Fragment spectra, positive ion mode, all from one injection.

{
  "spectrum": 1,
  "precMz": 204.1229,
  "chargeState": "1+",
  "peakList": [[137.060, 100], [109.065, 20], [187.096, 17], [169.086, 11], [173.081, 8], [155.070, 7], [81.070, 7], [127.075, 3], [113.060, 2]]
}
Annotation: Ion C9H18NO4+, likely [M+NH4]+ of C9H14O4; structure open. Retention 275 s.
Chance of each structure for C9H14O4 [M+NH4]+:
- COC(=O)C12CCC(C)(O1)C(O)C2, p=0.09
- methyl 4-(5-oxooxolan-2-yl)butanoate, COC(=O)CCCC1CCC(=O)O1, p=0.06
- something else, p=0.85
Annotated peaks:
- m/z 187.096 C9H15O4+ (NH3 lost)
- m/z 173.081 C8H13O4+ (CH5N lost)
- m/z 169.086 C9H13O3+ (H2O + NH3 lost)
- m/z 155.070 C8H11O3+ (CH7NO lost)
- m/z 137.060 C8H9O2+ (CH9NO2 lost)
- m/z 109.065 C7H9O+ (C2H9NO3 lost)
- m/z 81.070 C6H9+

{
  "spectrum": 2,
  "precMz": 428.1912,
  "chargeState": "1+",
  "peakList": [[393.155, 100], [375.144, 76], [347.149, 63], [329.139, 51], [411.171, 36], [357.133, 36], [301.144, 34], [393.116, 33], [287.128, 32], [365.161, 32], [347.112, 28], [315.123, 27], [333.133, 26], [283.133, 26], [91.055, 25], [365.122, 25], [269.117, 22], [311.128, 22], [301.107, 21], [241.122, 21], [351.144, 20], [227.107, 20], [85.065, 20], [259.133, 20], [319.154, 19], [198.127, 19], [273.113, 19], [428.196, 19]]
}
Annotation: Ion C20H30NO9+, likely [M+NH4]+ of C20H26O9; structure open. Retention 282 s.
Annotated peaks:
- m/z 428.196 C20H30NO9+ precursor
- m/z 393.155 C20H25O8+ (H2O + NH3 lost)
- m/z 375.144 C20H23O7+ (2 H2O + NH3 lost)
- m/z 365.161 C19H25O7+ (CH5NO2 lost)
- m/z 357.133 C20H21O6+ (H9NO3 lost)
- m/z 351.144 C18H23O7+ (C2H7NO2 lost)
- m/z 347.149 C19H23O6+ (CH7NO3 lost)
- m/z 333.133 C18H21O6+ (C2H9NO3 lost)
- m/z 329.139 C19H21O5+ (CH9NO4 lost)
- m/z 319.154 C18H23O5+
- m/z 315.123 C18H19O5+
- m/z 311.128 C19H19O4+
- m/z 301.144 C18H21O4+
- m/z 301.107 C17H17O5+
- m/z 287.128 C17H19O4+
- m/z 283.133 C18H19O3+
- m/z 269.117 C17H17O3+
- m/z 259.133 C16H19O3+
- m/z 227.107 C15H15O2+
- m/z 91.055 C7H7+
- m/z 85.065 C5H9O+

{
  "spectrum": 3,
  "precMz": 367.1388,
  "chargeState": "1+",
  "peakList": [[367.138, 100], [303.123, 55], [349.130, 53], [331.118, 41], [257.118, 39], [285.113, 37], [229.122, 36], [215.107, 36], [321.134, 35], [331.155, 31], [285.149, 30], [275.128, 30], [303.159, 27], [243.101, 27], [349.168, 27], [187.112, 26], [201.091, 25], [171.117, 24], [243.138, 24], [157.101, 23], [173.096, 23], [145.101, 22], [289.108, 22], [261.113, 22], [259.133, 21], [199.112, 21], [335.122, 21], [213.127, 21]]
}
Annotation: Ion C18H23O8+, likely [M+H]+ of C18H22O8; structure open. Retention 278 s.
Annotated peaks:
- m/z 367.138 C18H23O8+ precursor
- m/z 349.130 C18H21O7+ (H2O lost)
- m/z 331.118 C18H19O6+ (2 H2O lost)
- m/z 321.134 C17H21O6+ (CH2O2 lost)
- m/z 303.123 C17H19O5+ (CH2O2 + H2O lost)
- m/z 289.108 C16H17O5+ (C2H6O3 lost)
- m/z 285.113 C17H17O4+ (CH6O4 lost)
- m/z 275.128 C16H19O4+ (C2H4O4 lost)
- m/z 261.113 C15H17O4+
- m/z 259.133 C16H19O3+
- m/z 257.118 C16H17O3+
- m/z 243.138 C16H19O2+
- m/z 229.122 C15H17O2+
- m/z 215.107 C14H15O2+
- m/z 213.127 C15H17O+
- m/z 201.091 C13H13O2+
- m/z 199.112 C14H15O+
- m/z 187.112 C13H15O+
- m/z 173.096 C12H13O+
- m/z 171.117 C13H15+
- m/z 157.101 C12H13+
- m/z 145.101 C11H13+

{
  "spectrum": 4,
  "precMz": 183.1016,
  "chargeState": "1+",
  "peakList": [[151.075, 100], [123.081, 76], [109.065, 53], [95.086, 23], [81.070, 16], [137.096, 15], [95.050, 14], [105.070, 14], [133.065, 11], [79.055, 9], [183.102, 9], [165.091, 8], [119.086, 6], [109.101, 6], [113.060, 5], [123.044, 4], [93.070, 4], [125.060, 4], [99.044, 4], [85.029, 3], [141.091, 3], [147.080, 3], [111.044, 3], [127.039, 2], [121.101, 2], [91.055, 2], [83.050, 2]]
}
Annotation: Ion formula C10H15O3+; adduct and structure open. Retention 277 s.
Annotated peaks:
- m/z 183.102 C10H15O3+ precursor
- m/z 165.091 C10H13O2+ (H2O lost)
- m/z 151.075 C9H11O2+ (CH4O lost)
- m/z 137.096 C9H13O+ (CH2O2 lost)
- m/z 133.065 C9H9O+ (CH6O2 lost)
- m/z 119.086 C9H11+ (CH2O2 + H2O lost)
- m/z 113.060 C6H9O2+ (C4H6O lost)
- m/z 109.101 C8H13+ (C2H2O3 lost)
- m/z 109.065 C7H9O+ (C3H6O2 lost)
- m/z 105.070 C8H9+ (C2H6O3 lost)
- m/z 95.086 C7H11+ (C3H4O3 lost)
- m/z 95.050 C6H7O+ (C4H8O2 lost)
- m/z 81.070 C6H9+
- m/z 79.055 C6H7+

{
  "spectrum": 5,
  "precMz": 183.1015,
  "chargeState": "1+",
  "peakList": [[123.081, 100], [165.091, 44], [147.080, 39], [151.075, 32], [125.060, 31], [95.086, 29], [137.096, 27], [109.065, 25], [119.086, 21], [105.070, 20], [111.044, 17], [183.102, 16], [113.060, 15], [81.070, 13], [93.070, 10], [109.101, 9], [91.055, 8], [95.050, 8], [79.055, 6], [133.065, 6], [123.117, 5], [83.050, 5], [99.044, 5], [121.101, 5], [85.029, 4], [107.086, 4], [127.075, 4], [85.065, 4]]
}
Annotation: Ion C10H15O3+, likely [M+H]+ of C10H14O3; structure open. Retention 271 s.
Annotated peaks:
- m/z 183.102 C10H15O3+ precursor
- m/z 165.091 C10H13O2+ (H2O lost)
- m/z 151.075 C9H11O2+ (CH4O lost)
- m/z 147.080 C10H11O+ (2 H2O lost)
- m/z 137.096 C9H13O+ (CH2O2 lost)
- m/z 133.065 C9H9O+ (CH6O2 lost)
- m/z 127.075 C7H11O2+ (C3H4O lost)
- m/z 125.060 C7H9O2+ (C3H6O lost)
- m/z 119.086 C9H11+ (CH2O2 + H2O lost)
- m/z 113.060 C6H9O2+ (C4H6O lost)
- m/z 111.044 C6H7O2+ (C4H8O lost)
- m/z 109.101 C8H13+ (C2H2O3 lost)
- m/z 109.065 C7H9O+ (C3H6O2 lost)
- m/z 107.086 C8H11+ (C2H4O3 lost)
- m/z 105.070 C8H9+ (C2H6O3 lost)
- m/z 99.044 C5H7O2+ (C5H8O lost)
- m/z 95.086 C7H11+ (C3H4O3 lost)
- m/z 95.050 C6H7O+ (C4H8O2 lost)
- m/z 93.070 C7H9+ (C3H6O3 lost)
- m/z 91.055 C7H7+ (C3H8O3 lost)
- m/z 85.065 C5H9O+ (C5H6O2 lost)
- m/z 85.029 C4H5O2+ (C6H10O lost)
- m/z 83.050 C5H7O+
- m/z 81.070 C6H9+
- m/z 79.055 C6H7+

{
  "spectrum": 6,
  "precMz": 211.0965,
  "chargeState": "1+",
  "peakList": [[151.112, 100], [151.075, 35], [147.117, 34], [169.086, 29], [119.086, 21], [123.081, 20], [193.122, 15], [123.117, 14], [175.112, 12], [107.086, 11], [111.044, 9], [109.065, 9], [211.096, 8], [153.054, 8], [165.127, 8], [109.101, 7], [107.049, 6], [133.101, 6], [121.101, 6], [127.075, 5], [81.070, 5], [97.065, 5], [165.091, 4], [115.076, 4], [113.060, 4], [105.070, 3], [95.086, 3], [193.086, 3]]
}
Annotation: Ion formula C11H15O4+; adduct and structure open. Retention 274 s.
Annotated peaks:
- m/z 211.096 C11H15O4+ precursor
- m/z 169.086 C9H13O3+ (C2H2O lost)
- m/z 165.091 C10H13O2+ (CH2O2 lost)
- m/z 153.054 C8H9O3+ (C3H6O lost)
- m/z 151.075 C9H11O2+ (C2H4O2 lost)
- m/z 127.075 C7H11O2+ (C4H4O2 lost)
- m/z 123.117 C9H15+ (C2O4 lost)
- m/z 119.086 C9H11+ (C2H4O4 lost)
- m/z 115.076 C6H11O2+ (C5H4O2 lost)
- m/z 111.044 C6H7O2+
- m/z 109.101 C8H13+
- m/z 109.065 C7H9O+
- m/z 107.086 C8H11+
- m/z 107.049 C7H7O+
- m/z 97.065 C6H9O+
- m/z 81.070 C6H9+

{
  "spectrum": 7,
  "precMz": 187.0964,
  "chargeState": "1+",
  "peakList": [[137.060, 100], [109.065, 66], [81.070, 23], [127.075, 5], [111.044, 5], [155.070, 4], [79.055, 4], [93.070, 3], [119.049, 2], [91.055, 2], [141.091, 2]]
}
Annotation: Ion C9H15O4+, likely [M+H]+ of C9H14O4; structure open. Retention 275 s.
Annotated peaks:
- m/z 155.070 C8H11O3+ (CH4O lost)
- m/z 137.060 C8H9O2+ (CH6O2 lost)
- m/z 127.075 C7H11O2+ (C2H4O2 lost)
- m/z 111.044 C6H7O2+ (C3H8O2 lost)
- m/z 109.065 C7H9O+ (C2H6O3 lost)
- m/z 81.070 C6H9+
- m/z 79.055 C6H7+

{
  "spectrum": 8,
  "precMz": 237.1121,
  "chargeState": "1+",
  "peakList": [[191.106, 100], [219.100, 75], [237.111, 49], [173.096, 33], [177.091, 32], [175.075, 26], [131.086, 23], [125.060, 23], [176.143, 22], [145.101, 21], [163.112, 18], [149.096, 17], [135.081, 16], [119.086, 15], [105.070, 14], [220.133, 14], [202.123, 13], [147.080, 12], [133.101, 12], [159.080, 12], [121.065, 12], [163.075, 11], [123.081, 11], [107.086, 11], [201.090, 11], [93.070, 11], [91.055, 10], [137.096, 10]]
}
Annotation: Ion formula C13H17O4+; adduct and structure open. Retention 264 s.
Annotated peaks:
- m/z 237.111 C13H17O4+ precursor
- m/z 191.106 C12H15O2+ (CH2O2 lost)
- m/z 177.091 C11H13O2+ (C2H4O2 lost)
- m/z 175.075 C11H11O2+ (C2H6O2 lost)
- m/z 173.096 C12H13O+ (CH2O2 + H2O lost)
- m/z 163.112 C11H15O+ (C2H2O3 lost)
- m/z 163.075 C10H11O2+ (C3H6O2 lost)
- m/z 159.080 C11H11O+ (C2H6O3 lost)
- m/z 149.096 C10H13O+ (C3H4O3 lost)
- m/z 147.080 C10H11O+ (C3H6O3 lost)
- m/z 145.101 C11H13+ (C2H4O4 lost)
- m/z 137.096 C9H13O+
- m/z 135.081 C9H11O+
- m/z 131.086 C10H11+
- m/z 125.060 C7H9O2+
- m/z 121.065 C8H9O+
- m/z 119.086 C9H11+
- m/z 107.086 C8H11+
- m/z 105.070 C8H9+
- m/z 93.070 C7H9+
- m/z 91.055 C7H7+

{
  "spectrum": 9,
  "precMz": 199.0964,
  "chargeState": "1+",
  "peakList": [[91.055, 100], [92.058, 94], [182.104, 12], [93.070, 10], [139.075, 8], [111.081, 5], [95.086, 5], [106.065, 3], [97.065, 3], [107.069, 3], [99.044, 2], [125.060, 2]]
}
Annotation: Ion C10H15O4+, likely [M+H]+ of C10H14O4; structure open. Retention 281 s.
Annotated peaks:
- m/z 139.075 C8H11O2+ (C2H4O2 lost)
- m/z 111.081 C7H11O+ (C3H4O3 lost)
- m/z 95.086 C7H11+
- m/z 93.070 C7H9+
- m/z 91.055 C7H7+

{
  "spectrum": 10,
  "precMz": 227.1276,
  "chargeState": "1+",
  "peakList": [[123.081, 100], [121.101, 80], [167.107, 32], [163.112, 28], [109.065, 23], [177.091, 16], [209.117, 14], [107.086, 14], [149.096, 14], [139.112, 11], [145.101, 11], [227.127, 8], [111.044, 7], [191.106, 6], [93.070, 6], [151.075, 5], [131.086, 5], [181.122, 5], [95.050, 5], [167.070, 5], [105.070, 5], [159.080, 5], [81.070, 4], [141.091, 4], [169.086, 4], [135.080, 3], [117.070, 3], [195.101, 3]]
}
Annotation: Ion C12H19O4+, likely [M+H]+ of C12H18O4; structure open. Retention 284 s.
Annotated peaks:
- m/z 227.127 C12H19O4+ precursor
- m/z 209.117 C12H17O3+ (H2O lost)
- m/z 191.106 C12H15O2+ (2 H2O lost)
- m/z 181.122 C11H17O2+ (CH2O2 lost)
- m/z 177.091 C11H13O2+ (CH6O2 lost)
- m/z 167.107 C10H15O2+ (C2H4O2 lost)
- m/z 167.070 C9H11O3+ (C3H8O lost)
- m/z 163.112 C11H15O+ (CH2O2 + H2O lost)
- m/z 159.080 C11H11O+ (CH8O3 lost)
- m/z 151.075 C9H11O2+ (C3H8O2 lost)
- m/z 149.096 C10H13O+ (C2H6O3 lost)
- m/z 145.101 C11H13+ (CH6O4 lost)
- m/z 139.112 C9H15O+ (C3H4O3 lost)
- m/z 131.086 C10H11+ (C2H8O4 lost)
- m/z 111.044 C6H7O2+
- m/z 109.065 C7H9O+
- m/z 107.086 C8H11+
- m/z 105.070 C8H9+
- m/z 95.050 C6H7O+
- m/z 93.070 C7H9+
- m/z 81.070 C6H9+

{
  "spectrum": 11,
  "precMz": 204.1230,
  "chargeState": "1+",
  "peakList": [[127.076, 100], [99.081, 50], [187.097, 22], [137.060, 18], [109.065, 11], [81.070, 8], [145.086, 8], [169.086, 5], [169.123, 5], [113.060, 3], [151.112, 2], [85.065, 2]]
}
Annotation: Ion formula C9H18NO4+; adduct and structure open. Retention 285 s.
Annotated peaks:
- m/z 187.097 C9H15O4+ (NH3 lost)
- m/z 169.086 C9H13O3+ (H2O + NH3 lost)
- m/z 145.086 C7H13O3+ (C2H5NO lost)
- m/z 137.060 C8H9O2+ (CH9NO2 lost)
- m/z 127.076 C7H11O2+ (C2H7NO2 lost)
- m/z 109.065 C7H9O+ (C2H9NO3 lost)
- m/z 99.081 C6H11O+
- m/z 81.070 C6H9+

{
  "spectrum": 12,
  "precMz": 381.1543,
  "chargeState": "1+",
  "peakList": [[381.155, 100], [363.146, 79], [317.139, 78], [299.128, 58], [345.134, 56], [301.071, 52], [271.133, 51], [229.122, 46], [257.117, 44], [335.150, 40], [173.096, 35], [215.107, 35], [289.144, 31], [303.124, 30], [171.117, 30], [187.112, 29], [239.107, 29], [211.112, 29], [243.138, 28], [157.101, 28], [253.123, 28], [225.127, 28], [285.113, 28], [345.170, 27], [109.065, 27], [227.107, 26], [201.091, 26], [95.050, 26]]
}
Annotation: Ion formula C19H25O8+; adduct and structure open. Retention 285 s.
Annotated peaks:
- m/z 381.155 C19H25O8+ precursor
- m/z 363.146 C19H23O7+ (H2O lost)
- m/z 345.134 C19H21O6+ (2 H2O lost)
- m/z 335.150 C18H23O6+ (CH2O2 lost)
- m/z 317.139 C18H21O5+ (CH2O2 + H2O lost)
- m/z 303.124 C17H19O5+ (C2H6O3 lost)
- m/z 301.071 C16H13O6+ (C3H12O2 lost)
- m/z 299.128 C18H19O4+ (CH6O4 lost)
- m/z 289.144 C17H21O4+ (C2H4O4 lost)
- m/z 285.113 C17H17O4+ (C2H8O4 lost)
- m/z 271.133 C17H19O3+
- m/z 253.123 C17H17O2+
- m/z 243.138 C16H19O2+
- m/z 239.107 C16H15O2+
- m/z 229.122 C15H17O2+
- m/z 227.107 C15H15O2+
- m/z 225.127 C16H17O+
- m/z 215.107 C14H15O2+
- m/z 211.112 C15H15O+
- m/z 201.091 C13H13O2+
- m/z 187.112 C13H15O+
- m/z 173.096 C12H13O+
- m/z 171.117 C13H15+
- m/z 157.101 C12H13+
- m/z 109.065 C7H9O+
- m/z 95.050 C6H7O+

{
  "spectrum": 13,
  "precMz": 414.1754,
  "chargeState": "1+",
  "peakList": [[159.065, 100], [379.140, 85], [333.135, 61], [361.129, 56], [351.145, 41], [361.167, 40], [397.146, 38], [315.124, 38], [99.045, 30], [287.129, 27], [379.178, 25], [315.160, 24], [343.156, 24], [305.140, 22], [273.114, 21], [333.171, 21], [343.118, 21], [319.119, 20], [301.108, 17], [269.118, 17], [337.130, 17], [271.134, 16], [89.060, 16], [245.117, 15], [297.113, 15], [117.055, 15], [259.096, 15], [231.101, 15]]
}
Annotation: Ion C19H28NO9+, likely [M+NH4]+ of C19H24O9; structure open. Retention 290 s.
Annotated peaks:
- m/z 379.140 C19H23O8+ (H2O + NH3 lost)
- m/z 361.129 C19H21O7+ (2 H2O + NH3 lost)
- m/z 351.145 C18H23O7+ (CH5NO2 lost)
- m/z 343.118 C19H19O6+ (H9NO3 lost)
- m/z 337.130 C17H21O7+ (C2H7NO2 lost)
- m/z 333.135 C18H21O6+ (CH7NO3 lost)
- m/z 319.119 C17H19O6+ (C2H9NO3 lost)
- m/z 315.124 C18H19O5+ (CH9NO4 lost)
- m/z 305.140 C17H21O5+
- m/z 301.108 C17H17O5+
- m/z 297.113 C18H17O4+
- m/z 287.129 C17H19O4+
- m/z 273.114 C16H17O4+
- m/z 271.134 C17H19O3+
- m/z 269.118 C17H17O3+
- m/z 245.117 C15H17O3+
- m/z 231.101 C14H15O3+
- m/z 159.065 C7H11O4+
- m/z 117.055 C5H9O3+
- m/z 99.045 C5H7O2+
- m/z 89.060 C4H9O2+

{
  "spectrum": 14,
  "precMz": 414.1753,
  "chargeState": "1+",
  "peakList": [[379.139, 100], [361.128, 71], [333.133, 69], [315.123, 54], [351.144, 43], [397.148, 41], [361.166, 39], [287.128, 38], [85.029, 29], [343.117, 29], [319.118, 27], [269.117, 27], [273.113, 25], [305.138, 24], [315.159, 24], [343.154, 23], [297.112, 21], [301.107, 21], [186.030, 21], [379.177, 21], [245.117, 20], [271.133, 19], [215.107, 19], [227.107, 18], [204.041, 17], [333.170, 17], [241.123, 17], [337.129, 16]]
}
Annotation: Ion C19H28NO9+, likely [M+NH4]+ of C19H24O9; structure open. Retention 269 s.
Annotated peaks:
- m/z 379.139 C19H23O8+ (H2O + NH3 lost)
- m/z 351.144 C18H23O7+ (CH5NO2 lost)
- m/z 337.129 C17H21O7+ (C2H7NO2 lost)
- m/z 333.133 C18H21O6+ (CH7NO3 lost)
- m/z 319.118 C17H19O6+ (C2H9NO3 lost)
- m/z 315.123 C18H19O5+ (CH9NO4 lost)
- m/z 305.138 C17H21O5+
- m/z 301.107 C17H17O5+
- m/z 297.112 C18H17O4+
- m/z 287.128 C17H19O4+
- m/z 273.113 C16H17O4+
- m/z 271.133 C17H19O3+
- m/z 269.117 C17H17O3+
- m/z 245.117 C15H17O3+
- m/z 241.123 C16H17O2+
- m/z 227.107 C15H15O2+
- m/z 215.107 C14H15O2+
- m/z 85.029 C4H5O2+

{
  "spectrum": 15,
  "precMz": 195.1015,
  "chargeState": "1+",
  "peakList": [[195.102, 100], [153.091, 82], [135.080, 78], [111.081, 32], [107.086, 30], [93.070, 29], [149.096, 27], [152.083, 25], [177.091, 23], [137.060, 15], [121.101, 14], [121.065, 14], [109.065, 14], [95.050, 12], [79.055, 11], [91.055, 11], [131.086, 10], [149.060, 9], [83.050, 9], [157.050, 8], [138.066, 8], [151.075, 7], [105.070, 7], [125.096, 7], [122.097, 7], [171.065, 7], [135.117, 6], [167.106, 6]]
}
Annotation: Ion formula C11H15O3+; adduct and structure open. Retention 285 s.
Annotated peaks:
- m/z 195.102 C11H15O3+ precursor
- m/z 177.091 C11H13O2+ (H2O lost)
- m/z 167.106 C10H15O2+ (CO lost)
- m/z 153.091 C9H13O2+ (C2H2O lost)
- m/z 152.083 C9H12O2+•
- m/z 151.075 C9H11O2+ (C2H4O lost)
- m/z 149.096 C10H13O+ (CH2O2 lost)
- m/z 149.060 C9H9O2+ (C2H6O lost)
- m/z 137.060 C8H9O2+ (C3H6O lost)
- m/z 135.080 C9H11O+ (C2H4O2 lost)
- m/z 131.086 C10H11+ (CH2O2 + H2O lost)
- m/z 125.096 C8H13O+ (C3H2O2 lost)
- m/z 121.065 C8H9O+ (C3H6O2 lost)
- m/z 111.081 C7H11O+ (C4H4O2 lost)
- m/z 109.065 C7H9O+ (C4H6O2 lost)
- m/z 107.086 C8H11+ (C3H4O3 lost)
- m/z 105.070 C8H9+ (C3H6O3 lost)
- m/z 95.050 C6H7O+
- m/z 93.070 C7H9+
- m/z 91.055 C7H7+
- m/z 83.050 C5H7O+
- m/z 79.055 C6H7+

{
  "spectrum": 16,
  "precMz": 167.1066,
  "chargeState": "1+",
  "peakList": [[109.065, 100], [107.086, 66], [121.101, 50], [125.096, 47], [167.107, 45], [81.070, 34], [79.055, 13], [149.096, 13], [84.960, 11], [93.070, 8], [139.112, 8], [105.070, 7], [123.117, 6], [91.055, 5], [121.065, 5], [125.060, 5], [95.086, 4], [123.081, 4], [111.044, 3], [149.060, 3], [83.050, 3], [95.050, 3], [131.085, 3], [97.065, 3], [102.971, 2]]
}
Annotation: Ion formula C10H15O2+; adduct and structure open. May be an in-source fragment. Retention 287 s.
Annotated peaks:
- m/z 167.107 C10H15O2+ precursor
- m/z 149.096 C10H13O+ (H2O lost)
- m/z 139.112 C9H15O+ (CO lost)
- m/z 125.096 C8H13O+ (C2H2O lost)
- m/z 125.060 C7H9O2+ (C3H6 lost)
- m/z 123.117 C9H15+ (CO2 lost)
- m/z 121.065 C8H9O+ (C2H6O lost)
- m/z 109.065 C7H9O+ (C3H6O lost)
- m/z 107.086 C8H11+ (C2H4O2 lost)
- m/z 105.070 C8H9+ (C2H6O2 lost)
- m/z 95.086 C7H11+ (C3H4O2 lost)
- m/z 93.070 C7H9+ (C3H6O2 lost)
- m/z 91.055 C7H7+ (C3H8O2 lost)
- m/z 81.070 C6H9+ (C4H6O2 lost)
- m/z 79.055 C6H7+ (C4H8O2 lost)

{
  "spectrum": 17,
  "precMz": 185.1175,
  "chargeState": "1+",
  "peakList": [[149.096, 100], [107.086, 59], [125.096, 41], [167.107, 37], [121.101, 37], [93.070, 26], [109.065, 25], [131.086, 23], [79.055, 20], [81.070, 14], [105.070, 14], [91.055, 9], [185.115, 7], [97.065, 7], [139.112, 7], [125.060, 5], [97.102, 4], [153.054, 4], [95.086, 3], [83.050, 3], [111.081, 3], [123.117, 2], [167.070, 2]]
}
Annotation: Ion formula C10H17O3+; adduct and structure open. Retention 290 s.
Annotated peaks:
- m/z 185.115 C10H17O3+ precursor
- m/z 167.107 C10H15O2+ (H2O lost)
- m/z 149.096 C10H13O+ (2 H2O lost)
- m/z 139.112 C9H15O+ (CH2O2 lost)
- m/z 131.086 C10H11+ (3 H2O lost)
- m/z 125.096 C8H13O+ (C2H4O2 lost)
- m/z 125.060 C7H9O2+ (C3H8O lost)
- m/z 109.065 C7H9O+ (C3H8O2 lost)
- m/z 107.086 C8H11+ (C2H6O3 lost)
- m/z 105.070 C8H9+ (C2H8O3 lost)
- m/z 97.102 C7H13+ (C3H4O3 lost)
- m/z 97.065 C6H9O+ (C4H8O2 lost)
- m/z 93.070 C7H9+ (C3H8O3 lost)
- m/z 91.055 C7H7+ (C3H10O3 lost)
- m/z 81.070 C6H9+
- m/z 79.055 C6H7+

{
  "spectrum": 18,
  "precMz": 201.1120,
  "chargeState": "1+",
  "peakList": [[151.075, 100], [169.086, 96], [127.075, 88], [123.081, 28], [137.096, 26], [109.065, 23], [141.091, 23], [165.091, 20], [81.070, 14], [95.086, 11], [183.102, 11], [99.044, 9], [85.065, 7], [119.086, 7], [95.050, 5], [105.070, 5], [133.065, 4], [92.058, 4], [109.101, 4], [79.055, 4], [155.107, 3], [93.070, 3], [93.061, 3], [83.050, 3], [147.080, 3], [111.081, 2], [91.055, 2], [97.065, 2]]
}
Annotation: Ion C10H17O4+, likely [M+H]+ of C10H16O4; structure open. Retention 278 s.
Annotated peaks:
- m/z 183.102 C10H15O3+ (H2O lost)
- m/z 169.086 C9H13O3+ (CH4O lost)
- m/z 165.091 C10H13O2+ (2 H2O lost)
- m/z 151.075 C9H11O2+ (CH6O2 lost)
- m/z 141.091 C8H13O2+ (C2H4O2 lost)
- m/z 137.096 C9H13O+ (CH2O2 + H2O lost)
- m/z 133.065 C9H9O+ (CH8O3 lost)
- m/z 127.075 C7H11O2+ (C3H6O2 lost)
- m/z 119.086 C9H11+ (CH6O4 lost)
- m/z 109.065 C7H9O+ (C3H8O3 lost)
- m/z 105.070 C8H9+ (C2H8O4 lost)
- m/z 99.044 C5H7O2+
- m/z 95.086 C7H11+
- m/z 95.050 C6H7O+
- m/z 85.065 C5H9O+
- m/z 81.070 C6H9+

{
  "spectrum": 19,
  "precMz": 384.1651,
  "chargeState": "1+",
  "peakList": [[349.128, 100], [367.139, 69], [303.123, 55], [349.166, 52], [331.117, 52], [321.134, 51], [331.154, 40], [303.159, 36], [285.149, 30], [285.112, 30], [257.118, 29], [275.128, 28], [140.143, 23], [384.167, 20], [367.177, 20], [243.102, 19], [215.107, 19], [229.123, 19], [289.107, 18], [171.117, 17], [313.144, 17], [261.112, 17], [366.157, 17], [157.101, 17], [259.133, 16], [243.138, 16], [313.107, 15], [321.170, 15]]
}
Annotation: Ion formula C18H26NO8+; adduct and structure open. Retention 288 s.
Annotated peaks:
- m/z 384.167 C18H26NO8+ precursor
- m/z 367.139 C18H23O8+ (NH3 lost)
- m/z 349.128 C18H21O7+ (H2O + NH3 lost)
- m/z 321.134 C17H21O6+ (CH5NO2 lost)
- m/z 313.107 C18H17O5+ (H9NO3 lost)
- m/z 303.123 C17H19O5+ (CH7NO3 lost)
- m/z 289.107 C16H17O5+ (C2H9NO3 lost)
- m/z 285.112 C17H17O4+ (CH9NO4 lost)
- m/z 275.128 C16H19O4+
- m/z 261.112 C15H17O4+
- m/z 259.133 C16H19O3+
- m/z 257.118 C16H17O3+
- m/z 243.138 C16H19O2+
- m/z 243.102 C15H15O3+
- m/z 229.123 C15H17O2+
- m/z 215.107 C14H15O2+
- m/z 171.117 C13H15+
- m/z 157.101 C12H13+

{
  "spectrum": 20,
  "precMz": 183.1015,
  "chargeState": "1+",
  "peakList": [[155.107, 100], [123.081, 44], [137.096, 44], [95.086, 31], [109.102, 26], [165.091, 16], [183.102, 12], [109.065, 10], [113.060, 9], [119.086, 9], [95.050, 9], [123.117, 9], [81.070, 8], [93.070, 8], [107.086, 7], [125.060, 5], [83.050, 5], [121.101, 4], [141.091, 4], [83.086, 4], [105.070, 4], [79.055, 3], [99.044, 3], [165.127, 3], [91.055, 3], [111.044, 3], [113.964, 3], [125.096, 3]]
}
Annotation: Ion formula C10H15O3+; adduct and structure open. Retention 288 s.
Annotated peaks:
- m/z 183.102 C10H15O3+ precursor
- m/z 165.091 C10H13O2+ (H2O lost)
- m/z 155.107 C9H15O2+ (CO lost)
- m/z 137.096 C9H13O+ (CH2O2 lost)
- m/z 125.060 C7H9O2+ (C3H6O lost)
- m/z 119.086 C9H11+ (CH2O2 + H2O lost)
- m/z 113.060 C6H9O2+ (C4H6O lost)
- m/z 109.102 C8H13+ (C2H2O3 lost)
- m/z 109.065 C7H9O+ (C3H6O2 lost)
- m/z 107.086 C8H11+ (C2H4O3 lost)
- m/z 95.086 C7H11+ (C3H4O3 lost)
- m/z 95.050 C6H7O+ (C4H8O2 lost)
- m/z 93.070 C7H9+ (C3H6O3 lost)
- m/z 83.050 C5H7O+
- m/z 81.070 C6H9+

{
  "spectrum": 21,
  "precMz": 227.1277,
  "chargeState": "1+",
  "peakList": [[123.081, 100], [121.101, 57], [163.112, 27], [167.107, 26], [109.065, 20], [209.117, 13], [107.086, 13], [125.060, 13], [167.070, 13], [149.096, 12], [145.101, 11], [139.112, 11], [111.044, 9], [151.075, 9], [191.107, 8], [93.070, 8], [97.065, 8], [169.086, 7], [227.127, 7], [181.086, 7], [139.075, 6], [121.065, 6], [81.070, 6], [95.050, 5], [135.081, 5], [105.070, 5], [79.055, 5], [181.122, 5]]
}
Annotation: Ion C12H19O4+, likely [M+H]+ of C12H18O4; structure open. Retention 268 s.
Annotated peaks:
- m/z 227.127 C12H19O4+ precursor
- m/z 209.117 C12H17O3+ (H2O lost)
- m/z 191.107 C12H15O2+ (2 H2O lost)
- m/z 181.122 C11H17O2+ (CH2O2 lost)
- m/z 181.086 C10H13O3+ (C2H6O lost)
- m/z 169.086 C9H13O3+ (C3H6O lost)
- m/z 167.107 C10H15O2+ (C2H4O2 lost)
- m/z 167.070 C9H11O3+ (C3H8O lost)
- m/z 163.112 C11H15O+ (CH2O2 + H2O lost)
- m/z 151.075 C9H11O2+ (C3H8O2 lost)
- m/z 149.096 C10H13O+ (C2H6O3 lost)
- m/z 145.101 C11H13+ (CH6O4 lost)
- m/z 139.112 C9H15O+ (C3H4O3 lost)
- m/z 139.075 C8H11O2+ (C4H8O2 lost)
- m/z 135.081 C9H11O+ (C3H8O3 lost)
- m/z 125.060 C7H9O2+
- m/z 121.065 C8H9O+
- m/z 111.044 C6H7O2+
- m/z 109.065 C7H9O+
- m/z 107.086 C8H11+
- m/z 105.070 C8H9+
- m/z 97.065 C6H9O+
- m/z 95.050 C6H7O+
- m/z 93.070 C7H9+
- m/z 81.070 C6H9+
- m/z 79.055 C6H7+

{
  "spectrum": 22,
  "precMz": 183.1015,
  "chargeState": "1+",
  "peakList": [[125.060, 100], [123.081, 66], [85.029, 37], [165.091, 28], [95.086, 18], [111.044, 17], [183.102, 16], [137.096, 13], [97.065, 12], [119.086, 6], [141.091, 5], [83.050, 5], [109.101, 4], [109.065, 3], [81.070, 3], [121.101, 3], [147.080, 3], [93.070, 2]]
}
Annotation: Ion formula C10H15O3+; adduct and structure open. Retention 265 s.
Annotated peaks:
- m/z 183.102 C10H15O3+ precursor
- m/z 165.091 C10H13O2+ (H2O lost)
- m/z 141.091 C8H13O2+ (C2H2O lost)
- m/z 137.096 C9H13O+ (CH2O2 lost)
- m/z 125.060 C7H9O2+ (C3H6O lost)
- m/z 119.086 C9H11+ (CH2O2 + H2O lost)
- m/z 111.044 C6H7O2+ (C4H8O lost)
- m/z 97.065 C6H9O+ (C4H6O2 lost)
- m/z 95.086 C7H11+ (C3H4O3 lost)
- m/z 85.029 C4H5O2+ (C6H10O lost)
- m/z 83.050 C5H7O+

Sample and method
Source given for the study: environmental samples
Instrument: Q Exactive
Study design: Twenty-five common xenobiotics were spiked at several amounts into coastal seawater and stored at pH 2 or pH 7 for 20 h. Samples were then extracted on PPL resin to test extraction efficiency and possible hydrolytic degradation.
Treatment: xenobiotic mix spike
Material: seawater extracted on PPL resin
Storage ph: 2
Setting: coastal seawater pier
Dose: 100 ng
Time: 20 h
Title: Ocean Xenobiotoc PPL Extraction Efficiency Experiment
